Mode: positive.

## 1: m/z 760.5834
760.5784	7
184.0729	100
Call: C42H83NO8P+; most likely C42H82NO8P as [M+H]+. No structure assigned. Estimated probability 0.94. Retention time: 6.7 min. CE 25.
Assigned peaks: 184.0729 C5H15NO4P+ | 760.5784 C42H83NO8P+ (precursor)

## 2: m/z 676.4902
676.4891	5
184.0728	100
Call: Lipid PC 28:1 (C36H70NO8P, [M+H]+); chains and positions are not fixed. Estimated probability 0.99. Retention time: 6.7 min. CE 25.
Assigned peaks: 184.0728 C5H15NO4P+ | 676.4891 C36H71NO8P+ (precursor)

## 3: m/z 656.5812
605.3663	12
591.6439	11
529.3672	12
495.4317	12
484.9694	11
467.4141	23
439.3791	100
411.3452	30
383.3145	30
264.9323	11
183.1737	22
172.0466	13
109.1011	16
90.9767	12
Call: [M+NH4]+ of TG 36:0, C39H74O6 (rule-based lipid annotation). Only the total of carbons and double bonds is known. Retention time: 6.8 min. CE 25.
Assigned peaks: 109.1011 C8H13+ | 183.1737 C12H23O+ | 439.3791 C27H51O4+

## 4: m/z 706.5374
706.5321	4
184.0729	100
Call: Level 3: PC 30:0 | C38H76NO8P | [M+H]+. Retention time: 6.9 min. CE 25.
Assigned peaks: 184.0729 C5H15NO4P+ | 706.5321 C38H77NO8P+ (precursor)

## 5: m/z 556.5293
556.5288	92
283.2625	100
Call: Formula only (level 4): ion C34H70NO4+; adduct uncertain. Retention time: 6.9 min. CE 25.
Assigned peaks: 283.2625 C18H35O2+ | 556.5288 C34H70NO4+ (precursor)

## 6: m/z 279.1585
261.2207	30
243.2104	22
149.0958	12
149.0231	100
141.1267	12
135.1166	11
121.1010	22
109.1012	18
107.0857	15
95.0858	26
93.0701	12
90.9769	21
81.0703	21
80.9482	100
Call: The ion is C16H23O4+. Estimated probability 0.99. Retention time: 6.9 min. CE 25.
Assigned peaks: 81.0703 C6H9+ | 93.0701 C7H9+ | 95.0858 C7H11+ | 107.0857 C8H11+ | 109.1012 C8H13+ | 121.1010 C9H13+ | 135.1166 C10H15+ | 141.1267 C9H17O+ | 149.0231 C8H5O3+ | 149.0958 C10H13O+

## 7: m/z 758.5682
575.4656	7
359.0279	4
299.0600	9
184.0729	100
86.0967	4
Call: [M+H]+ of PC 34:2, C42H80NO8P (rule-based lipid annotation). Only the total of carbons and double bonds is known. Retention time: 7.0 min. CE 25.
Assigned peaks: 86.0967 C5H12N+ | 184.0729 C5H15NO4P+ | 575.4656 C36H63O5+

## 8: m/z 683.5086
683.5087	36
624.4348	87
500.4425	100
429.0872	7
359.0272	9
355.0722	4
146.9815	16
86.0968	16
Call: C36H73N2NaO6P+; most likely C36H73N2O6P as [M+Na]+. No structure assigned. Estimated probability 0.96. Retention time: 7.0 min. CE 25.
Assigned peaks: 86.0968 C5H12N+ | 146.9815 C2H5NaO4P+ | 500.4425 C31H59NNaO2+ | 624.4348 C33H64NNaO6P+ | 683.5087 C36H73N2NaO6P+ (precursor)

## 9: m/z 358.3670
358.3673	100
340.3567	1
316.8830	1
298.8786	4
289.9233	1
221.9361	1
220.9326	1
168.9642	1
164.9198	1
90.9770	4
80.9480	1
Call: No confident match or formula. Retention time: 7.1 min. CE 25.

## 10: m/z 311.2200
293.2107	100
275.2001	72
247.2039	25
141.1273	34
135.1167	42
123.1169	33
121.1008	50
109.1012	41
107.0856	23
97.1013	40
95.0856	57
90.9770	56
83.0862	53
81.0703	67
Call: The ion is C18H31O4+. Estimated probability 1.00. Retention time: 7.1 min. CE 25.
Assigned peaks: 81.0703 C6H9+ | 83.0862 C6H11+ | 95.0856 C7H11+ | 97.1013 C7H13+ | 107.0856 C8H11+ | 109.1012 C8H13+ | 121.1008 C9H13+ | 123.1169 C9H15+ | 135.1167 C10H15+ | 141.1273 C9H17O+ | 275.2001 C18H27O2+ | 293.2107 C18H29O3+

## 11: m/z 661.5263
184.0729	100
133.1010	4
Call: SM 31:1;O2, C36H73N2O6P, [M+H]+; sphingomyelin by its class-specific fragments. Retention time: 7.1 min. CE 25.
Assigned peaks: 133.1010 C10H13+ | 184.0729 C5H15NO4P+

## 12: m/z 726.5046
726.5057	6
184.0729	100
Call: C40H73NO8P+; most likely C40H72NO8P as [M+H]+. No structure assigned. Estimated probability 1.00. Retention time: 7.1 min. CE 25.
Assigned peaks: 184.0729 C5H15NO4P+ | 726.5057 C40H73NO8P+ (precursor)

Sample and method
Source: Homo sapiens
Instrument: ABI Sciex 6600 TripleTOF
Study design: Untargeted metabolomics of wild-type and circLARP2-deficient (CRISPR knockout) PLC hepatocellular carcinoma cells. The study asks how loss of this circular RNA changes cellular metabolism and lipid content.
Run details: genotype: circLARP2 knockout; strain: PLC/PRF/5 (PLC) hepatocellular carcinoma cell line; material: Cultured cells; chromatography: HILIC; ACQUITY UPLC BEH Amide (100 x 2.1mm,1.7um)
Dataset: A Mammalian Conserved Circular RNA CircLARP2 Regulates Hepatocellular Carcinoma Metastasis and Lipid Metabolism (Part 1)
